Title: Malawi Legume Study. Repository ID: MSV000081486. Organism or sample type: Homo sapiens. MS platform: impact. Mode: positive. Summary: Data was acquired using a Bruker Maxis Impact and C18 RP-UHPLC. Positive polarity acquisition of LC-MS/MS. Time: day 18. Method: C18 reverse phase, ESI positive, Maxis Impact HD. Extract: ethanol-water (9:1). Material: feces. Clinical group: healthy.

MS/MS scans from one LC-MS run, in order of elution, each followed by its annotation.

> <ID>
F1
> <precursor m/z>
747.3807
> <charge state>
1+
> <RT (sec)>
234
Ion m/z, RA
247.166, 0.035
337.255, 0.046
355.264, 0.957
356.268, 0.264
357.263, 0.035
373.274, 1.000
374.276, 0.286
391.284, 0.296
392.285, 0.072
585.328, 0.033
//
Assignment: Ion C36H59O16+, likely [M+H]+ of C36H58O16; structure open. Likely class: Steroids and steroid derivatives. Estimated probability 0.98.
Ranked candidates for C36H58O16 [M+H]+: CC(CCC(=O)O)C1CCC2C3C(O)CC4CC(OC5OC(C(=O)O)C(OC6OC(CO)C(O)C(O)C6O)C(O)C5O)CCC4(C)C3CC(O)C12C (in silico): 0.09 | CC(CCC(=O)O)C1CCC2C3C(O)CC4CC(OC5OC(C(=O)O)C(O)C(OC6OC(CO)C(O)C(O)C6O)C5O)CCC4(C)C3CC(O)C12C (in silico): 0.07 | not listed: 0.84

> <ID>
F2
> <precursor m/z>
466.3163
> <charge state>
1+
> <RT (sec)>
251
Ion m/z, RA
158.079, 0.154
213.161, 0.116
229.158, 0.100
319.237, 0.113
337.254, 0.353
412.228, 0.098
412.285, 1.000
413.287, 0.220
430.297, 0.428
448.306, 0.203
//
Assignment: Formula C26H43NO6, ion [M+H]+. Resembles glycocholic acid (CC(CCC(=O)NCC(=O)O)C1CCC2C3C(O)CC4CC(O)CCC4(C)C3CC(O)C12C) but not peak for peak; possibly an isomer.

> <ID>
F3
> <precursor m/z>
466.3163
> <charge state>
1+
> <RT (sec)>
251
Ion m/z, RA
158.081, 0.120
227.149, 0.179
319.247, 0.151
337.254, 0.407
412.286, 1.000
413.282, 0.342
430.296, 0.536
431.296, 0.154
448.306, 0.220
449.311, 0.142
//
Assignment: Tentative: glycocholic acid (C26H43NO6, [M+H]+), CC(CCC(=O)NCC(=O)O)C1CCC2C3C(O)CC4CC(O)CCC4(C)C3CC(O)C12C, or a close isomer. Compound class: Lipids and lipid-like molecules / Steroids and steroid derivatives.

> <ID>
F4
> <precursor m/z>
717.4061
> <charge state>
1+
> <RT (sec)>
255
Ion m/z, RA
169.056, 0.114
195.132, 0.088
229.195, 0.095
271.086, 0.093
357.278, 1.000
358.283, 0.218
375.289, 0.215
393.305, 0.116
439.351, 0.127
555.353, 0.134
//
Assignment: Ion formula C36H61O14+; adduct and structure open. Estimated probability 0.96.

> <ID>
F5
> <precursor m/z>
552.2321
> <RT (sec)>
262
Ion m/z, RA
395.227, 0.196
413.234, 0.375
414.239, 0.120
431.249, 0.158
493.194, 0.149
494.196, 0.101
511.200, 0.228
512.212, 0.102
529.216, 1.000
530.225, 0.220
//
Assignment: Not annotated.

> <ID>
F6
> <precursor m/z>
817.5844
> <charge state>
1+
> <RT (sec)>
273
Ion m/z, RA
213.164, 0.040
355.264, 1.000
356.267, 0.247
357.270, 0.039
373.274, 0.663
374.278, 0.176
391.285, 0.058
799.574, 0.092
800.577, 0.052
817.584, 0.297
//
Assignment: Ion formula C48H81O10+; adduct and structure open. Likely class: Steroids and steroid derivatives. Estimated probability 1.00.
Ranked candidates for C24H40O5 [2M+H]+: cholic acid, CC(CCC(=O)O)C1CCC2C3C(O)CC4CC(O)CCC4(C)C3CC(O)C12C: 0.30 | not listed: 0.70

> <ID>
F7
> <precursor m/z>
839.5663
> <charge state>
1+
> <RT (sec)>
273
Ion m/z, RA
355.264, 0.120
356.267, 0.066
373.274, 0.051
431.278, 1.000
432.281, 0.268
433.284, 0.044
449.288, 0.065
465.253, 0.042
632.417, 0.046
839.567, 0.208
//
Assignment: Ion formula C48H80NaO10+; adduct and structure open. Likely class: Steroids and steroid derivatives. Estimated probability 1.00.

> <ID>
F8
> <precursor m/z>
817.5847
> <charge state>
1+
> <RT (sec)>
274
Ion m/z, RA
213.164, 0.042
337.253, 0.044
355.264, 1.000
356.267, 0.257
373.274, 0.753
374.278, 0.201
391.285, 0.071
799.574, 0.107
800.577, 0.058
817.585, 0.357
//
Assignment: Ion formula C48H81O10+; adduct and structure open. Likely class: Steroids and steroid derivatives. Estimated probability 1.00.

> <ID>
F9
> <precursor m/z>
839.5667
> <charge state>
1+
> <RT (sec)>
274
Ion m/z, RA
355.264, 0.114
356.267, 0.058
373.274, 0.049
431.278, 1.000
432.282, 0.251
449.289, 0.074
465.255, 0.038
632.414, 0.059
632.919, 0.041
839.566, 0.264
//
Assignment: Ion formula C48H80NaO10+; adduct and structure open. Likely class: Steroids and steroid derivatives. Estimated probability 1.00.

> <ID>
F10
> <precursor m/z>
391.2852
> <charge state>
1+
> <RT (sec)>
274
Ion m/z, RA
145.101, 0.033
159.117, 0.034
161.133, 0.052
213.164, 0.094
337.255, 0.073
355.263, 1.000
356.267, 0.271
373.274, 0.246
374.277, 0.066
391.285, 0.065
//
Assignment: cholic acid, C24H40O5, [M+H-H2O]+, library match (level 2). SMILES CC(CCC(=O)O)C1CCC2C3C(O)CC4CC(O)CCC4(C)C3CC(O)C12C Could also be CC(CCC(=O)O)C1CCC2(O)C3C(O)CC4CC(O)CCC4(C)C3CCC12C. Class: Lipids and lipid-like molecules > Steroids and steroid derivatives.

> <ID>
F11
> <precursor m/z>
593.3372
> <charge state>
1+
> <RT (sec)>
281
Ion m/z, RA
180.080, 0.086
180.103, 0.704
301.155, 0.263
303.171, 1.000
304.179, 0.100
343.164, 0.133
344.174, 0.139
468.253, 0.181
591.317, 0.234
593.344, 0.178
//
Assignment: Ion C33H45N4O6+, likely [M+H]+ of C33H44N4O6; structure open. Likely class: Tetrapyrroles and derivatives. Estimated probability 0.94.
Ranked candidates for C33H44N4O6 [M+H]+: Urobilinogen, CCC1=C(C)C(Cc2[nH]c(Cc3[nH]c(CC4NC(=O)C(C)=C4CC)c(C)c3CCC(=O)O)c(CCC(=O)O)c2C)NC1=O: 0.47 | CCC1=C(C)C(Cc2[nH]c(Cc3[nH]c(CC4NC(=O)C(CC)=C4C)c(C)c3CCC(=O)O)c(CCC(=O)O)c2C)NC1=O: 0.14 | not listed: 0.39

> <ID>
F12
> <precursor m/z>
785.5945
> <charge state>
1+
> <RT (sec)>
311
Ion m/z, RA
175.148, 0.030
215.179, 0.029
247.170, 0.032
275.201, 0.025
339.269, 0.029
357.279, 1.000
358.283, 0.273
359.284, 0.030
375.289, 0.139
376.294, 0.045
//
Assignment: Ion formula C48H81O8+; adduct and structure open. Likely class: Steroids and steroid derivatives. Estimated probability 1.00.

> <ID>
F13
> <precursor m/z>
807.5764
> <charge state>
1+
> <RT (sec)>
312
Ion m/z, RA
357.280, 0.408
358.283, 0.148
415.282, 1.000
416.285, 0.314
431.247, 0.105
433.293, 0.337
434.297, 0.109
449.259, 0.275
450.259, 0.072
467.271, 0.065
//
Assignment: Ion formula C48H80NaO8+; adduct and structure open. Likely class: Steroids and steroid derivatives. Estimated probability 1.00.

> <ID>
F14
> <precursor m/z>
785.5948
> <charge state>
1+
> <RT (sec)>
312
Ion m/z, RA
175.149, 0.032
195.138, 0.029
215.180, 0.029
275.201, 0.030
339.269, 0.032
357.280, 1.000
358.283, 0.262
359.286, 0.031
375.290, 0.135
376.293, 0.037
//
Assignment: Ion formula C48H81O8+; adduct and structure open. Likely class: Steroids and steroid derivatives. Estimated probability 1.00.

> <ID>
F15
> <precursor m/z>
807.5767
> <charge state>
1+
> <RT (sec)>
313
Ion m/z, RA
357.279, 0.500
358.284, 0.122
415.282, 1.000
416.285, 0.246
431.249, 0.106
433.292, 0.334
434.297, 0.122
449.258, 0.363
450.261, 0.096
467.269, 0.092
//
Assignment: Ion formula C48H80NaO8+; adduct and structure open. Likely class: Steroids and steroid derivatives. Estimated probability 1.00.

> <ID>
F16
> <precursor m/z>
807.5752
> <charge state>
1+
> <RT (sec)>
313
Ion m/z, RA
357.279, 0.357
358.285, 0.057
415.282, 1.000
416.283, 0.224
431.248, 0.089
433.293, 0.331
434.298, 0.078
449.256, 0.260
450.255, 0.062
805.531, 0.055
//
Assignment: Ion formula C48H80NaO8+; adduct and structure open. Likely class: Steroids and steroid derivatives. Estimated probability 1.00.

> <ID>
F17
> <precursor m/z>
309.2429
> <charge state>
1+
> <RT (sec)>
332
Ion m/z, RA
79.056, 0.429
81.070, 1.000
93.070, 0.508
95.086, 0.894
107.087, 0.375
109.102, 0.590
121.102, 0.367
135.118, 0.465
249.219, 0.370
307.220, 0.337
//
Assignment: Ion formula C19H33O3+; adduct and structure open. Estimated probability 1.00.

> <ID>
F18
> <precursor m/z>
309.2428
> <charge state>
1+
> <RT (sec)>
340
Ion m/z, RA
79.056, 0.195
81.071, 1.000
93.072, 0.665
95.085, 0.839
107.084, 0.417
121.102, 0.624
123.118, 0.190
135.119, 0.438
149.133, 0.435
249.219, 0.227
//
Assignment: Ion formula C19H33O3+; adduct and structure open. Estimated probability 1.00.

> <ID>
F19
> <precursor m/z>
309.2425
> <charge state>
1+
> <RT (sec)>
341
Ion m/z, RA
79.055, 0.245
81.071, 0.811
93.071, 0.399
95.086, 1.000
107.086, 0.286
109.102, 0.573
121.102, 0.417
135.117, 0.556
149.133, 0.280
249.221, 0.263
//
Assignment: Ion formula C19H33O3+; adduct and structure open. Estimated probability 1.00.

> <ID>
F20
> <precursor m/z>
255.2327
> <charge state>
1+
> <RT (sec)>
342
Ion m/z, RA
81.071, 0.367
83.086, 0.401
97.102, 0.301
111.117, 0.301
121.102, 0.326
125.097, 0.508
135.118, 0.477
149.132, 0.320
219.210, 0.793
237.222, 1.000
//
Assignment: Ion formula C16H31O2+; adduct and structure open. Estimated probability 1.00.
